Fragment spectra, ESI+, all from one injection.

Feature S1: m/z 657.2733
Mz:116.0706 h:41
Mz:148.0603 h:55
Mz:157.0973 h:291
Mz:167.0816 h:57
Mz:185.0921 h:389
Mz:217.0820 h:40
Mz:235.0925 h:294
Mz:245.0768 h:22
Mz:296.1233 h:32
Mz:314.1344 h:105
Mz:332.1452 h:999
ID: Composition C27H41N6O13+; not identified further. Likely class: Peptidomimetics. (p = 0.96). Observed at 106 s.
Peak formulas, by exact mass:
116.0706: C5H10NO2+
148.0603: C5H10NO4+
157.0973: C7H13N2O2+
167.0816: C8H11N2O2+
185.0921: C8H13N2O3+
217.0820: C8H13N2O5+
235.0925: C8H15N2O6+
314.1344: C13H20N3O6+
332.1452: C13H22N3O7+

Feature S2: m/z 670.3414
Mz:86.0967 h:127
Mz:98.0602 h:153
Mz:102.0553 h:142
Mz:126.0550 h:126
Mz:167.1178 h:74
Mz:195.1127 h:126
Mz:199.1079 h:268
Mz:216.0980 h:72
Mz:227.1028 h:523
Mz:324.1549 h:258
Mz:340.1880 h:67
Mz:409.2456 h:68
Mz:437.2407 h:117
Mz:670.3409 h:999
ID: Ion C29H48N7O11+, likely [M+H]+ of C29H47N7O11; structure open. Likely class: Polypeptides. (p = 0.95). Observed at 108 s.
Peak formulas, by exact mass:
86.0967: C5H12N+
98.0602: C5H8NO+
102.0553: C4H8NO2+
126.0550: C6H8NO2+
167.1178: C9H15N2O+
195.1127: C10H15N2O2+
199.1079: C9H15N2O3+
216.0980: C8H14N3O4+
227.1028: C10H15N2O4+
324.1549: C15H22N3O5+
409.2456: C20H33N4O5+
437.2407: C21H33N4O6+
670.3409: C29H48N7O11+ precursor

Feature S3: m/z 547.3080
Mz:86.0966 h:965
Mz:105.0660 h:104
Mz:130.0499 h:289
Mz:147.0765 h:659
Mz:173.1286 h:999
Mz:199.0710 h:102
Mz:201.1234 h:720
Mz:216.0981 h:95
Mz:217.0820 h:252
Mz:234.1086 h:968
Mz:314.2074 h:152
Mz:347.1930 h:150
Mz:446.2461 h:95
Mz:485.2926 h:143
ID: Ion C23H43N6O9+, likely [M+H]+ of C23H42N6O9; structure open. (p = 0.98). Observed at 108 s.
Peak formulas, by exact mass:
86.0966: C5H12N+
105.0660: C3H9N2O2+
130.0499: C5H8NO3+
147.0765: C5H11N2O3+
173.1286: C8H17N2O2+
199.0710: C8H11N2O4+
201.1234: C9H17N2O3+
216.0981: C8H14N3O4+
217.0820: C8H13N2O5+
234.1086: C8H16N3O5+
314.2074: C15H28N3O4+
347.1930: C14H27N4O6+

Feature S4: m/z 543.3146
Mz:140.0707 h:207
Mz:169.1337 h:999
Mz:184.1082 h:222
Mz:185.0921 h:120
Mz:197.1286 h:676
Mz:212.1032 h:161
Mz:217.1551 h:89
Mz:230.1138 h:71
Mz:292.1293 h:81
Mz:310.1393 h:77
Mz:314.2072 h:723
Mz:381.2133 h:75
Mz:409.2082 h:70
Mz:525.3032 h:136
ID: Ion C24H43N6O8+, likely [M+H]+ of C24H42N6O8; structure open. Likely class: Polypeptides. (p = 1.00). Observed at 110 s.
Possible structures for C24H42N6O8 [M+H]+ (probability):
CC(C)C(NC(=O)C(NC(=O)C1CCCN1C(=O)C(NC(=O)C(N)CCC(N)=O)C(C)O)C(C)C)C(=O)O (in silico) 0.18
something else 0.82
Peak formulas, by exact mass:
140.0707: C7H10NO2+
169.1337: C9H17N2O+
184.1082: C8H14N3O2+
185.0921: C8H13N2O3+
197.1286: C10H17N2O2+
212.1032: C9H14N3O3+
217.1551: C10H21N2O3+
230.1138: C9H16N3O4+
292.1293: C14H18N3O4+
310.1393: C14H20N3O5+
314.2072: C15H28N3O4+
381.2133: C18H29N4O5+
409.2082: C19H29N4O6+
525.3032: C24H41N6O7+ loss of H2O

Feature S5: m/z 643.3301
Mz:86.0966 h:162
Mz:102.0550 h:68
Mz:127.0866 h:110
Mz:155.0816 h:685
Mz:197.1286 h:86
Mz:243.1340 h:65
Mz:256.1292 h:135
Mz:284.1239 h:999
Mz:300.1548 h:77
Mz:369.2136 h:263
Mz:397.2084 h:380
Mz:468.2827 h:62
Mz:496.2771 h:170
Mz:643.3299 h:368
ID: Ion C28H47N6O11+, likely [M+H]+ of C28H46N6O11; structure open. Likely class: Polypeptides. (p = 0.99). Observed at 110 s.
Peak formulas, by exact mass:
86.0966: C5H12N+
102.0550: C4H8NO2+
127.0866: C6H11N2O+
155.0816: C7H11N2O2+
197.1286: C10H17N2O2+
243.1340: C11H19N2O4+
256.1292: C11H18N3O4+
284.1239: C12H18N3O5+
300.1548: C13H22N3O5+
643.3299: C28H47N6O11+ precursor

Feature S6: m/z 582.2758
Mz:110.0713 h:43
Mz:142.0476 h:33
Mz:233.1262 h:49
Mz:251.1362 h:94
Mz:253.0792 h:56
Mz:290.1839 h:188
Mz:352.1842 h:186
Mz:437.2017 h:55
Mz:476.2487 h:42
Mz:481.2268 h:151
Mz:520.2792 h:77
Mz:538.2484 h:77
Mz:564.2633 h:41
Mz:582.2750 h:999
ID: Ion C24H41N5NaO10+, likely [M+Na]+ of C24H41N5O10; structure open. Likely class: Polypeptides. (p = 1.00). Observed at 111 s.
Peak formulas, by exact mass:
110.0713: C5H8N3+
142.0476: C4H9NNaO3+
233.1262: C11H18N2NaO2+
253.0792: C9H14N2NaO5+
290.1839: C14H25N3NaO2+
481.2268: C20H34N4NaO8+
538.2484: C22H37N5NaO9+ loss of C2H4O
564.2633: C24H39N5NaO9+ loss of H2O
582.2750: C24H41N5NaO10+ precursor

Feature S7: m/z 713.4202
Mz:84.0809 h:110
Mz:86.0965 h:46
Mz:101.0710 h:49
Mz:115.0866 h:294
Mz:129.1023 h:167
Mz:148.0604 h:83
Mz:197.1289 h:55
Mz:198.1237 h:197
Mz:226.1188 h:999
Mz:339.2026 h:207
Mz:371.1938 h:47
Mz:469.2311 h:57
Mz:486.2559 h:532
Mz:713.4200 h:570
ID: Ion C32H57N8O10+, likely [M+H]+ of C32H56N8O10; structure open. Likely class: Carboxylic acids and derivatives. (p = 0.99). Observed at 112 s.
Peak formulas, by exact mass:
84.0809: C5H10N+
86.0965: C5H12N+
101.0710: C4H9N2O+
115.0866: C5H11N2O+
129.1023: C6H13N2O+
148.0604: C5H10NO4+
197.1289: C10H17N2O2+
198.1237: C9H16N3O2+
226.1188: C10H16N3O3+
486.2559: C21H36N5O8+
713.4200: C32H57N8O10+ precursor

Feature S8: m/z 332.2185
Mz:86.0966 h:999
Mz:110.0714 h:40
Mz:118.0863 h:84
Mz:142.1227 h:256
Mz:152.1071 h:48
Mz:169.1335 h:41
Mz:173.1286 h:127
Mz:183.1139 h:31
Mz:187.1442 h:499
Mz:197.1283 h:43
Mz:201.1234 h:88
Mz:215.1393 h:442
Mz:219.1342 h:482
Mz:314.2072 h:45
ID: Ion C15H30N3O5+, likely [M+H]+ of C15H29N3O5; structure open. Likely class: Polypeptides. (p = 1.00). Observed at 113 s.
Possible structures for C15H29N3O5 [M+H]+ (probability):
Ile-Thr-Val, CCC(C)C(N)C(=O)NC(C(=O)NC(C(=O)O)C(C)C)C(C)O 0.28
Leu-Thr-Val, CC(C)CC(N)C(=O)NC(C(=O)NC(C(=O)O)C(C)C)C(C)O 0.18
something else 0.54
Peak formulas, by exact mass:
86.0966: C5H12N+
118.0863: C5H12NO2+
142.1227: C8H16NO+
152.1071: C9H14NO+
169.1335: C9H17N2O+
173.1286: C8H17N2O2+
187.1442: C9H19N2O2+
197.1283: C10H17N2O2+
201.1234: C9H17N2O3+
215.1393: C10H19N2O3+
219.1342: C9H19N2O4+
314.2072: C15H28N3O4+ loss of H2O

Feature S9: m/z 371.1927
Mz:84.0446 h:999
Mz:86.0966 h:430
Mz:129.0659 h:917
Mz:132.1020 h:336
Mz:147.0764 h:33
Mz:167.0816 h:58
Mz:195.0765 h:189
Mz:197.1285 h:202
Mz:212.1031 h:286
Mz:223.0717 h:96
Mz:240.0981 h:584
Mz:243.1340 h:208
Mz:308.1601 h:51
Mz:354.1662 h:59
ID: Ion C16H27N4O6+, likely [M+H]+ of C16H26N4O6; structure open. (p = 0.82). Observed at 114 s.
Possible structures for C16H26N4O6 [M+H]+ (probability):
CC(C)CC(NC(=O)C(CCC(N)=O)NC(=O)C1CCC(=O)N1)C(=O)O (in silico) 0.09
CCC(C)C(NC(=O)C(CCC(N)=O)NC(=O)C1CCC(=O)N1)C(=O)O (in silico) 0.03
something else 0.88
Peak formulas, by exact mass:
84.0446: C4H6NO+
86.0966: C5H12N+
129.0659: C5H9N2O2+
132.1020: C6H14NO2+
167.0816: C8H11N2O2+
195.0765: C9H11N2O3+
197.1285: C10H17N2O2+
212.1031: C9H14N3O3+
223.0717: C10H11N2O4+
240.0981: C10H14N3O4+
243.1340: C11H19N2O4+
308.1601: C15H22N3O4+ loss of CH5NO2
354.1662: C16H24N3O6+ loss of NH3

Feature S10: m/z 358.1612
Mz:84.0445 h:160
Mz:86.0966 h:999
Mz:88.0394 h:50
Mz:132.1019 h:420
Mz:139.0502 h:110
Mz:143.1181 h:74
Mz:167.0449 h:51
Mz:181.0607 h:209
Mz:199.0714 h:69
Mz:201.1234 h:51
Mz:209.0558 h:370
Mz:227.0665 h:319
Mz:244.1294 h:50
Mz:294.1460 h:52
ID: Ion C15H24N3O7+, likely [M+H]+ of C15H23N3O7; structure open. (p = 0.76). Observed at 114 s.
Peak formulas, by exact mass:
84.0445: C4H6NO+
86.0966: C5H12N+
88.0394: C3H6NO2+
132.1019: C6H14NO2+
139.0502: C6H7N2O2+
143.1181: C7H15N2O+
167.0449: C7H7N2O3+
181.0607: C8H9N2O3+
199.0714: C8H11N2O4+
201.1234: C9H17N2O3+
209.0558: C9H9N2O4+
227.0665: C9H11N2O5+
244.1294: C10H18N3O4+
294.1460: C14H20N3O4+ loss of CH2O2 + H2O

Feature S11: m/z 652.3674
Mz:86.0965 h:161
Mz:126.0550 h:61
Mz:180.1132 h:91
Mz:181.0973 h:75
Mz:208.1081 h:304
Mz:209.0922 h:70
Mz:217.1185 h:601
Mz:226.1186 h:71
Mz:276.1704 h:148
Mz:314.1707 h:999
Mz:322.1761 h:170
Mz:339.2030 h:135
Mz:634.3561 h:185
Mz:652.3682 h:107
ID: Ion C30H50N7O9+, likely [M+H]+ of C30H49N7O9; structure open. Likely class: Polypeptides. (p = 0.98). Observed at 115 s.
Possible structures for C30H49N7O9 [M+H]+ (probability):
CC(C)CC(NC(=O)C1CCCN1C(=O)C(N)CCC(N)=O)C(=O)N1CCCC1C(=O)N1CCCC1C(=O)NC(C(=O)O)C(C)O (in silico) 0.16
something else 0.84
Peak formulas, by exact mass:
86.0965: C5H12N+
126.0550: C6H8NO2+
180.1132: C9H14N3O+
181.0973: C9H13N2O2+
208.1081: C10H14N3O2+
209.0922: C10H13N2O3+
217.1185: C9H17N2O4+
226.1186: C10H16N3O3+
276.1704: C15H22N3O2+
314.1707: C14H24N3O5+
322.1761: C16H24N3O4+
634.3561: C30H48N7O8+ loss of H2O
652.3682: C30H50N7O9+ precursor

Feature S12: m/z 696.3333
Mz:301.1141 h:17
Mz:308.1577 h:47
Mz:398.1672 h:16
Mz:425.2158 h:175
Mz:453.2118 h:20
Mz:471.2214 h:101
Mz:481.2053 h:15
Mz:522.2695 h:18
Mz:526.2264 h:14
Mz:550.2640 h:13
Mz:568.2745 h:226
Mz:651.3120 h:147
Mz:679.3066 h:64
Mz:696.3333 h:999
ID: Ion C32H47N7NaO9+, likely [M+Na]+ of C32H47N7O9; structure open. (p = 1.00). Observed at 115 s.
Possible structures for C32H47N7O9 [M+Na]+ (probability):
CC(N)C(=O)NC(C(=O)N1CCCC1C(=O)NC(Cc1ccc(O)cc1)C(=O)N1CCCC1C(=O)NC(CCC(N)=O)C(=O)O)C(C)C 0.43
CC(=O)NCCCCC(N)C(=O)N1CCCC1C(=O)NC(Cc1ccc(O)cc1)C(=O)N1CCCC1C(=O)NC(CCC(N)=O)C(=O)O (in silico) 0.05
something else 0.52
Peak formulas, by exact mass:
301.1141: C11H17N4O6+
398.1672: C16H24N5O7+
651.3120: C31H44N6NaO8+ loss of CH3NO
679.3066: C32H44N6NaO9+ loss of NH3
696.3333: C32H47N7NaO9+ precursor

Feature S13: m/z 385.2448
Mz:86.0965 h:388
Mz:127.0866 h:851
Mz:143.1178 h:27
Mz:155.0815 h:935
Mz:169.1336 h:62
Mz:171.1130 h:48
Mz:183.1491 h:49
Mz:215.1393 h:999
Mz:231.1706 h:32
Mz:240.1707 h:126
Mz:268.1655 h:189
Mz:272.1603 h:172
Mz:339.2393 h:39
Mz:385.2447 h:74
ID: Composition C18H33N4O5+; not identified further. Likely class: Polypeptides. (p = 1.00). Observed at 116 s.
Peak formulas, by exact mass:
86.0965: C5H12N+
127.0866: C6H11N2O+
155.0815: C7H11N2O2+
169.1336: C9H17N2O+
171.1130: C8H15N2O2+
183.1491: C10H19N2O+
215.1393: C10H19N2O3+
240.1707: C12H22N3O2+
268.1655: C13H22N3O3+
272.1603: C12H22N3O4+
385.2447: C18H33N4O5+ precursor

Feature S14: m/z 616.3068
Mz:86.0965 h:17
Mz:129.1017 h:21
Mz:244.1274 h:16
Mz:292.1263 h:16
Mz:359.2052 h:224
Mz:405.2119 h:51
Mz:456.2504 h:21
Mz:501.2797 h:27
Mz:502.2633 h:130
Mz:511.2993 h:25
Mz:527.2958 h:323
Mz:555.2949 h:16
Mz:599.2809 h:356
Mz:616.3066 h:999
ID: Ion C27H43N7NaO8+, likely [M+Na]+ of C27H43N7O8; structure open. Likely class: Polypeptides. (p = 0.99). Observed at 116 s.
Peak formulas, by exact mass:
86.0965: C5H12N+
129.1017: C6H13N2O+
405.2119: C18H30N4NaO5+
501.2797: C23H38N6NaO5+
511.2993: C25H40N6NaO4+
527.2958: C25H40N6NaO5+ loss of C2H3NO3
599.2809: C27H40N6NaO8+ loss of NH3
616.3066: C27H43N7NaO8+ precursor

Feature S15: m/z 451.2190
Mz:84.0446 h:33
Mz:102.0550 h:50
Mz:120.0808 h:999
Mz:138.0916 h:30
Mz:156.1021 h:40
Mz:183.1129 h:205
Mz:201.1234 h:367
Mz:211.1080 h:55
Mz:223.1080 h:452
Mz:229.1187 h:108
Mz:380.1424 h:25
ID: Composition C21H31N4O7+; not identified further. Likely class: Polypeptides. (p = 1.00). Observed at 116 s.
Peak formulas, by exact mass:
102.0550: C4H8NO2+
120.0808: C8H10N+
156.1021: C8H14NO2+
183.1129: C9H15N2O2+
201.1234: C9H17N2O3+
211.1080: C10H15N2O3+
223.1080: C11H15N2O3+
229.1187: C10H17N2O4+

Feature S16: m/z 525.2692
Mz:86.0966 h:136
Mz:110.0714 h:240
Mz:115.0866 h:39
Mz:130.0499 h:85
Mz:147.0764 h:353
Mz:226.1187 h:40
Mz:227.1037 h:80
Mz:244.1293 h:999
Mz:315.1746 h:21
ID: Composition C23H37N6O8+; not identified further. Likely class: Polypeptides. (p = 0.93). Observed at 116 s.
Peak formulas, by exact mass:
86.0966: C5H12N+
110.0714: C5H8N3+
130.0499: C5H8NO3+
147.0764: C5H11N2O3+
244.1293: C10H18N3O4+

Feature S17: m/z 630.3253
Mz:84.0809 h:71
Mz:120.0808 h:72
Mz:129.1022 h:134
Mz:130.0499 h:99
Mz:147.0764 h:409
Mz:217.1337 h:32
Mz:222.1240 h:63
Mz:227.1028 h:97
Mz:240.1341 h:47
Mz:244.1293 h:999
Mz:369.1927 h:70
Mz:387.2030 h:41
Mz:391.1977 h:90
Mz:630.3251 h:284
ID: Ion C30H44N7O8+, likely [M+H]+ of C30H43N7O8; structure open. Likely class: Polypeptides. (p = 0.98). Observed at 117 s.
Possible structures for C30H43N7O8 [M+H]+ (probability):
NCCCCC(NC(=O)C1CCC(=O)N1)C(=O)NC(Cc1ccccc1)C(=O)N1CCCC1C(=O)NC(CCC(N)=O)C(=O)O (in silico) 0.23
something else 0.77
Peak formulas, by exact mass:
84.0809: C5H10N+
120.0808: C8H10N+
129.1022: C6H13N2O+
130.0499: C5H8NO3+
147.0764: C5H11N2O3+
222.1240: C11H16N3O2+
227.1028: C10H15N2O4+
240.1341: C11H18N3O3+
244.1293: C10H18N3O4+
369.1927: C20H25N4O3+
391.1977: C19H27N4O5+
630.3251: C30H44N7O8+ precursor

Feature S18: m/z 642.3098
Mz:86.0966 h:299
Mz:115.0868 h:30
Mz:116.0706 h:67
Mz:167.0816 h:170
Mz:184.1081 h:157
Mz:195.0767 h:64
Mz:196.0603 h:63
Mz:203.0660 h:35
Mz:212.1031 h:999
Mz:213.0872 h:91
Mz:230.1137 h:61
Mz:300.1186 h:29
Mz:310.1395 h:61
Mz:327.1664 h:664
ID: Composition C27H44N7O11+; not identified further. Likely class: Polypeptides. (p = 0.99). Observed at 117 s.
Peak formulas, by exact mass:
86.0966: C5H12N+
116.0706: C5H10NO2+
167.0816: C8H11N2O2+
184.1081: C8H14N3O2+
195.0767: C9H11N2O3+
196.0603: C9H10NO4+
212.1031: C9H14N3O3+
213.0872: C9H13N2O4+
230.1137: C9H16N3O4+
310.1395: C14H20N3O5+

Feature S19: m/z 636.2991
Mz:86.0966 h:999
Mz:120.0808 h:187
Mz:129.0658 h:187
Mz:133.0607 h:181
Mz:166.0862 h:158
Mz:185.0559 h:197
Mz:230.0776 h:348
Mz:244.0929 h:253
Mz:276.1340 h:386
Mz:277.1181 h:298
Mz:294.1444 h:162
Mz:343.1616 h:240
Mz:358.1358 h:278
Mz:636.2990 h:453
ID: Ion C28H42N7O10+, likely [M+H]+ of C28H41N7O10; structure open. Likely class: Carboxylic acids and derivatives. (p = 1.00). Observed at 117 s.
Possible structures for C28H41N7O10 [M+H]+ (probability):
CCC(C)C(N)C(=O)NC(CC(N)=O)C(=O)NC(CC(=O)O)C(=O)NC(CCC(N)=O)C(=O)NC(Cc1ccccc1)C(=O)O (in silico) 0.13
something else 0.87
Peak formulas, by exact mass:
86.0966: C5H12N+
120.0808: C8H10N+
129.0658: C5H9N2O2+
133.0607: C4H9N2O3+
166.0862: C9H12NO2+
185.0559: C7H9N2O4+
230.0776: C8H12N3O5+
244.0929: C9H14N3O5+
276.1340: C14H18N3O3+
277.1181: C14H17N2O4+
294.1444: C14H20N3O4+
358.1358: C13H20N5O7+
636.2990: C28H42N7O10+ precursor

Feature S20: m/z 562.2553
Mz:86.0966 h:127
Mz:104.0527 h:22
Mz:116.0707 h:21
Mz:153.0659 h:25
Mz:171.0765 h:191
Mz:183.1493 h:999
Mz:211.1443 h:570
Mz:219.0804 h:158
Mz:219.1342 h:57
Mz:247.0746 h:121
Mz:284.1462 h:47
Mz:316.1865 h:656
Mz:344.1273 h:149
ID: Ion C23H40N5O9S+, likely [M+H]+ of C23H39N5O9S; structure open. Likely class: Polypeptides. (p = 1.00). Observed at 118 s.
Possible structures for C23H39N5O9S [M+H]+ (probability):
CCC(C)C(NC(=O)C1CCCN1C(=O)C(CCSC)NC(=O)C(N)CC(=O)O)C(=O)NC(CO)C(=O)O (in silico) 0.11
CSCCC(NC(=O)C(N)CC(=O)O)C(=O)N1CCCC1C(=O)NC(CC(C)C)C(=O)NC(CO)C(=O)O (in silico) 0.06
something else 0.83
Peak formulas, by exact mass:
86.0966: C5H12N+
171.0765: C7H11N2O3+
183.1493: C10H19N2O+
211.1443: C11H19N2O2+
219.1342: C9H19N2O4+
316.1865: C14H26N3O5+
344.1273: C14H22N3O5S+

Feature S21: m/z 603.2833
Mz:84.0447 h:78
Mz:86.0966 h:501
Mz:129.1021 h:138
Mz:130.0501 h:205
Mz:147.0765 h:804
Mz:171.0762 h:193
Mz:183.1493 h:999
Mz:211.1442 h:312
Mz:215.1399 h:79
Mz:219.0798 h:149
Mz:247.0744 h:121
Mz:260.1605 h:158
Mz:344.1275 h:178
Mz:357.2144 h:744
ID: Ion C25H43N6O9S+, likely [M+H]+ of C25H42N6O9S; structure open. Likely class: Polypeptides. (p = 0.99). Observed at 118 s.
Possible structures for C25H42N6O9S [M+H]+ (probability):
CSCCC(NC(=O)C(N)CC(=O)O)C(=O)N1CCCC1C(=O)NC(CC(C)C)C(=O)NC(CCC(N)=O)C(=O)O (in silico) 0.07
CCC(C)C(NC(=O)C1CCCN1C(=O)C(CCSC)NC(=O)C(N)CC(=O)O)C(=O)NC(CCC(N)=O)C(=O)O (in silico) 0.04
something else 0.89
Peak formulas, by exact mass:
84.0447: C4H6NO+
86.0966: C5H12N+
129.1021: C6H13N2O+
130.0501: C5H8NO3+
147.0765: C5H11N2O3+
171.0762: C7H11N2O3+
183.1493: C10H19N2O+
211.1442: C11H19N2O2+
215.1399: C10H19N2O3+
247.0744: C9H15N2O4S+
260.1605: C11H22N3O4+
344.1275: C14H22N3O5S+
357.2144: C16H29N4O5+

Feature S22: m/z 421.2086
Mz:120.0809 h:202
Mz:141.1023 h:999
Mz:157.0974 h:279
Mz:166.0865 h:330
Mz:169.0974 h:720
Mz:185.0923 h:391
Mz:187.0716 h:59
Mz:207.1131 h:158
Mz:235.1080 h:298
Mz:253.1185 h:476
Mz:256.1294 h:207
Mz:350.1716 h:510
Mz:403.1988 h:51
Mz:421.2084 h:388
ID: Ion C20H29N4O6+, likely [M+H]+ of C20H28N4O6; structure open. (p = 1.00). Observed at 118 s.
Possible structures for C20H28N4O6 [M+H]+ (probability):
CC(N)C(=O)N1CCCC1C(=O)NC(CO)C(=O)NC(Cc1ccccc1)C(=O)O (in silico) 0.22
something else 0.78
Peak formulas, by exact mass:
120.0809: C8H10N+
141.1023: C7H13N2O+
157.0974: C7H13N2O2+
166.0865: C9H12NO2+
169.0974: C8H13N2O2+
185.0923: C8H13N2O3+
187.0716: C7H11N2O4+
207.1131: C11H15N2O2+
235.1080: C12H15N2O3+
253.1185: C12H17N2O4+
256.1294: C11H18N3O4+
350.1716: C17H24N3O5+ loss of C3H5NO
403.1988: C20H27N4O5+ loss of H2O
421.2084: C20H29N4O6+ precursor

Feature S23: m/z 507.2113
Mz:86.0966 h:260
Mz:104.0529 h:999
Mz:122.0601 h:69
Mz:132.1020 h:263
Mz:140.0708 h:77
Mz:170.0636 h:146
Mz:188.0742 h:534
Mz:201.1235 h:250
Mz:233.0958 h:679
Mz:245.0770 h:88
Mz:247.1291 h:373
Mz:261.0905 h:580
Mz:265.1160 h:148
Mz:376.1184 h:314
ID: Ion C20H35N4O9S+, likely [M+H]+ of C20H34N4O9S; structure open. Likely class: Polypeptides. (p = 0.99). Observed at 118 s.
Possible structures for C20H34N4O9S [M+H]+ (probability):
CSCCC(N)C(=O)NC(CCC(=O)O)C(=O)NC(CC(=O)O)C(=O)NC(CC(C)C)C(=O)O (in silico) 0.07
CCC(C)C(NC(=O)C(CC(=O)O)NC(=O)C(CCC(=O)O)NC(=O)C(N)CCSC)C(=O)O (in silico) 0.05
something else 0.88
Peak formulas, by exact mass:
86.0966: C5H12N+
104.0529: C4H10NS+
122.0601: C7H8NO+
132.1020: C6H14NO2+
140.0708: C7H10NO2+
170.0636: C8H12NOS+
188.0742: C8H14NO2S+
201.1235: C9H17N2O3+
245.0770: C9H13N2O6+
247.1291: C10H19N2O5+
376.1184: C14H22N3O7S+

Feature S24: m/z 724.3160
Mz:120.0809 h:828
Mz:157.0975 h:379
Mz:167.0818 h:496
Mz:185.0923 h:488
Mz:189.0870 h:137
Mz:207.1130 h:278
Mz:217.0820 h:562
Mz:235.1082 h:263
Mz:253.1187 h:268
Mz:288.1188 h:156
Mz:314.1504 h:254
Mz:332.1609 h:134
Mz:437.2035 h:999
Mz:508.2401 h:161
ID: Ion C31H46N7O13+, likely [M+H]+ of C31H45N7O13; structure open. (p = 0.92). Observed at 118 s.
Peak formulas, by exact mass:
120.0809: C8H10N+
157.0975: C7H13N2O2+
167.0818: C8H11N2O2+
185.0923: C8H13N2O3+
189.0870: C7H13N2O4+
207.1130: C11H15N2O2+
217.0820: C8H13N2O5+
235.1082: C12H15N2O3+
253.1187: C12H17N2O4+
288.1188: C11H18N3O6+
314.1504: C17H20N3O3+

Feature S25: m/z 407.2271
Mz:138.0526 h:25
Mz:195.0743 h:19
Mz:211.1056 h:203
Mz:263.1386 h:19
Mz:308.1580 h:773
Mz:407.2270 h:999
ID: Ion C18H32N4NaO5+, likely [M+Na]+ of C18H32N4O5; structure open. Likely class: Polypeptides. (p = 1.00). Observed at 119 s.
Possible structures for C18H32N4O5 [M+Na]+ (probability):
CCC(C)C(N)C(=O)NCC(=O)N1CCCC1C(=O)NC(C(=O)O)C(C)C (in silico) 0.12
CC(C)CC(N)C(=O)NCC(=O)N1CCCC1C(=O)NC(C(=O)O)C(C)C (in silico) 0.12
something else 0.76
Peak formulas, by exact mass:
211.1056: C8H16N2NaO3+
308.1580: C13H23N3NaO4+ loss of C5H9NO
407.2270: C18H32N4NaO5+ precursor

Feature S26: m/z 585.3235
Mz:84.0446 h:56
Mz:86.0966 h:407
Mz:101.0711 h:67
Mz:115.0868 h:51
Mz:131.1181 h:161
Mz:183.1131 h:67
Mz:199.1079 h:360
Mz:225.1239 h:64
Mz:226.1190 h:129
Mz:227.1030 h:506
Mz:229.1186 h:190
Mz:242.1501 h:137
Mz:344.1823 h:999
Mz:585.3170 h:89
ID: Ion C26H45N6O9+, likely [M+H]+ of C26H44N6O9; structure open. Likely class: Carboxylic acids and derivatives. (p = 0.96). Observed at 119 s.
Possible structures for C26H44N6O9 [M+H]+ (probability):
CC(C)CC(N)C(=O)NC(CCC(N)=O)C(=O)N1CCCC1C(=O)NC(CCC(=O)O)C(=O)NC(C(=O)O)C(C)C (in silico) 0.11
CCC(C)C(N)C(=O)NC(CCC(N)=O)C(=O)N1CCCC1C(=O)NC(CCC(=O)O)C(=O)NC(C(=O)O)C(C)C (in silico) 0.07
something else 0.82
Peak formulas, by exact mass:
84.0446: C4H6NO+
86.0966: C5H12N+
101.0711: C4H9N2O+
115.0868: C5H11N2O+
131.1181: C6H15N2O+
183.1131: C9H15N2O2+
199.1079: C9H15N2O3+
225.1239: C11H17N2O3+
226.1190: C10H16N3O3+
227.1030: C10H15N2O4+
229.1186: C10H17N2O4+
242.1501: C11H20N3O3+
344.1823: C15H26N3O6+

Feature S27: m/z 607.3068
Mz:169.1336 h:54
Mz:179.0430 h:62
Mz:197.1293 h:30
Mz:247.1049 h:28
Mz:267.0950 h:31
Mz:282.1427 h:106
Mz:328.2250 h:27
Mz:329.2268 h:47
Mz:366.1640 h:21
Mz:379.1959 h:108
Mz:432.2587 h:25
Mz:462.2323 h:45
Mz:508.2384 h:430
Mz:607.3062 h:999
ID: Ion C26H44N6NaO9+, likely [M+Na]+ of C26H44N6O9; structure open. (p = 0.99). Observed at 120 s.
Peak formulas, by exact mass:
169.1336: C9H17N2O+
179.0430: C6H8N2NaO3+
247.1049: C11H16N2NaO3+
267.0950: C10H16N2NaO5+
282.1427: C11H21N3NaO4+
328.2250: C19H31NNaO2+
366.1640: C15H25N3NaO6+
462.2323: C20H33N5NaO6+
508.2384: C21H35N5NaO8+ loss of C5H9NO
607.3062: C26H44N6NaO9+ precursor

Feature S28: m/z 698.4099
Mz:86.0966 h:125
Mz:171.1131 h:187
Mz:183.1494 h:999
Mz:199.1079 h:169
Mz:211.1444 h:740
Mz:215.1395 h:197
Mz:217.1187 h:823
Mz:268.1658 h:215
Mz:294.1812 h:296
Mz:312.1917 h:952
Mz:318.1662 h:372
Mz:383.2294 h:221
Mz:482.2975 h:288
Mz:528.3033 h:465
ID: Ion C32H56N7O10+, likely [M+H]+ of C32H55N7O10; structure open. Likely class: Polypeptides. (p = 0.97). Observed at 121 s.
Peak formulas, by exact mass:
86.0966: C5H12N+
171.1131: C8H15N2O2+
183.1494: C10H19N2O+
199.1079: C9H15N2O3+
211.1444: C11H19N2O2+
215.1395: C10H19N2O3+
217.1187: C9H17N2O4+
268.1658: C13H22N3O3+
294.1812: C15H24N3O3+
312.1917: C15H26N3O4+
318.1662: C13H24N3O6+
528.3033: C24H42N5O8+

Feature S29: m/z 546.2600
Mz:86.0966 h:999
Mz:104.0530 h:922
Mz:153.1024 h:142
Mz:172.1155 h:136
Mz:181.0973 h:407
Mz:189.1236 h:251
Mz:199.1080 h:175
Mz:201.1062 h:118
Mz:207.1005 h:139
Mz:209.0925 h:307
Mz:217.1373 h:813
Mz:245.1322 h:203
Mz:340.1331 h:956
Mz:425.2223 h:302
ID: Ion C23H40N5O8S+, likely [M+H]+ of C23H39N5O8S; structure open. Likely class: Polypeptides. (p = 0.99). Observed at 121 s.
Possible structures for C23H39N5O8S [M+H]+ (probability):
CSCCC(NC(=O)C1CCCN1C(=O)C(N)CCC(=O)O)C(=O)NC(CC(C)C)C(=O)NCC(=O)O (in silico) 0.12
CCC(C)C(NC(=O)C(CCSC)NC(=O)C1CCCN1C(=O)C(N)CCC(=O)O)C(=O)NCC(=O)O (in silico) 0.04
something else 0.84
Peak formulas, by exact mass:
86.0966: C5H12N+
104.0530: C4H10NS+
153.1024: C8H13N2O+
172.1155: C9H18NS+
181.0973: C9H13N2O2+
189.1236: C8H17N2O3+
199.1080: C9H15N2O3+
201.1062: C9H17N2OS+
207.1005: C10H13N3O2+•
209.0925: C10H13N2O3+
217.1373: C10H21N2OS+
340.1331: C15H22N3O4S+

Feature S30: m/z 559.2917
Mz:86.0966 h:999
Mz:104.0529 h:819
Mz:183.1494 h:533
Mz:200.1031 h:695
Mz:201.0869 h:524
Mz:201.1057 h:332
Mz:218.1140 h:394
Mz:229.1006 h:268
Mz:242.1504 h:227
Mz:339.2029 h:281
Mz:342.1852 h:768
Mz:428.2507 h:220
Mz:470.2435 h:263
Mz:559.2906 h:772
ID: Ion C24H43N6O7S+, likely [M+H]+ of C24H42N6O7S; structure open. Likely class: Polypeptides. (p = 1.00). Observed at 121 s.
Possible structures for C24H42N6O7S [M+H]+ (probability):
CCC(C)C(NC(=O)C1CCCN1C(=O)C(N)CCSC)C(=O)NC(CCC(N)=O)C(=O)NC(C)C(=O)O 0.29
CSCCC(N)C(=O)N1CCCC1C(=O)NC(CC(C)C)C(=O)NC(CCC(N)=O)C(=O)NC(C)C(=O)O (in silico) 0.05
something else 0.66
Peak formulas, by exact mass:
86.0966: C5H12N+
104.0529: C4H10NS+
183.1494: C10H19N2O+
200.1031: C8H14N3O3+
201.0869: C8H13N2O4+
218.1140: C8H16N3O4+
242.1504: C11H20N3O3+
339.2029: C16H27N4O4+
342.1852: C16H28N3O3S+
428.2507: C19H34N5O6+
470.2435: C21H36N5O5S+ loss of C3H7NO2
559.2906: C24H43N6O7S+ precursor

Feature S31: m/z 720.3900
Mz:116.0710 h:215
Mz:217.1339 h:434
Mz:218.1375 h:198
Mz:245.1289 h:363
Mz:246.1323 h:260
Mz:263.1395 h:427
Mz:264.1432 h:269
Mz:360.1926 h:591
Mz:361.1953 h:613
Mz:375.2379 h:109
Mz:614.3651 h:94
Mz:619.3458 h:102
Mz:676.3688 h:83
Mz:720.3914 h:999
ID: Ion C32H55N7NaO10+, likely [M+Na]+ of C32H55N7O10; structure open. Likely class: Polypeptides. Another ion of the same compound would help confirm this. (p = 0.92). Observed at 122 s.
Peak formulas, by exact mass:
116.0710: C5H10NO2+
217.1339: C13H17N2O+
245.1289: C14H17N2O2+
263.1395: C14H19N2O3+
264.1432: C10H19N5NaO2+
619.3458: C30H47N6O8+
720.3914: C32H55N7NaO10+ precursor

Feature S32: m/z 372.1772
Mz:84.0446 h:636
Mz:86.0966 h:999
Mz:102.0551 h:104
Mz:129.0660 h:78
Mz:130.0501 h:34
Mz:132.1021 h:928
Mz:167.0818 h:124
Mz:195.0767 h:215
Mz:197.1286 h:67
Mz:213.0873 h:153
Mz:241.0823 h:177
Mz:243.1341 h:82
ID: Composition C16H26N3O7+; not identified further. Likely class: Carboxylic acids and derivatives. (p = 1.00). Observed at 122 s.
Possible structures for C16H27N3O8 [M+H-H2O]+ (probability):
Glu-Glu-Leu, CC(C)CC(NC(=O)C(CCC(=O)O)NC(=O)C(N)CCC(=O)O)C(=O)O 0.10
Glu-Glu-Ile, CCC(C)C(NC(=O)C(CCC(=O)O)NC(=O)C(N)CCC(=O)O)C(=O)O 0.04
something else 0.86
Peak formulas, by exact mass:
84.0446: C4H6NO+
86.0966: C5H12N+
102.0551: C4H8NO2+
129.0660: C5H9N2O2+
132.1021: C6H14NO2+
167.0818: C8H11N2O2+
195.0767: C9H11N2O3+
197.1286: C10H17N2O2+
213.0873: C9H13N2O4+
241.0823: C10H13N2O5+
243.1341: C11H19N2O4+

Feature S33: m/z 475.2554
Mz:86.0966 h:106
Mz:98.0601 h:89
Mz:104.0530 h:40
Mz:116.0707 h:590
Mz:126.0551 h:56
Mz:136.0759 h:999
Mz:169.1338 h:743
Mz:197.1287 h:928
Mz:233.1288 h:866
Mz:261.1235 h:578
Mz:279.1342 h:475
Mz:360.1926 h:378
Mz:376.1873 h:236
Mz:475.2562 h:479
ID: Ion C24H35N4O6+, likely [M+H]+ of C24H34N4O6; structure open. Likely class: Polypeptides. (p = 1.00). Observed at 122 s.
Possible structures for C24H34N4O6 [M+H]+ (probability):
CC(C)C(N)C(=O)N1CCCC1C(=O)NC(Cc1ccc(O)cc1)C(=O)N1CCCC1C(=O)O (in silico) 0.23
something else 0.77
Peak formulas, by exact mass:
86.0966: C5H12N+
98.0601: C5H8NO+
116.0707: C5H10NO2+
126.0551: C6H8NO2+
136.0759: C8H10NO+
169.1338: C9H17N2O+
197.1287: C10H17N2O2+
233.1288: C13H17N2O2+
261.1235: C14H17N2O3+
279.1342: C14H19N2O4+
360.1926: C19H26N3O4+
376.1873: C19H26N3O5+ loss of C5H9NO
475.2562: C24H35N4O6+ precursor

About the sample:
Listed for the study as a whole: Pseudomonas, Bacillus
Acquired on: Q Exactive
Time: 72 h
Medium: LB agar
Study: Pseud Bac timecourse 2
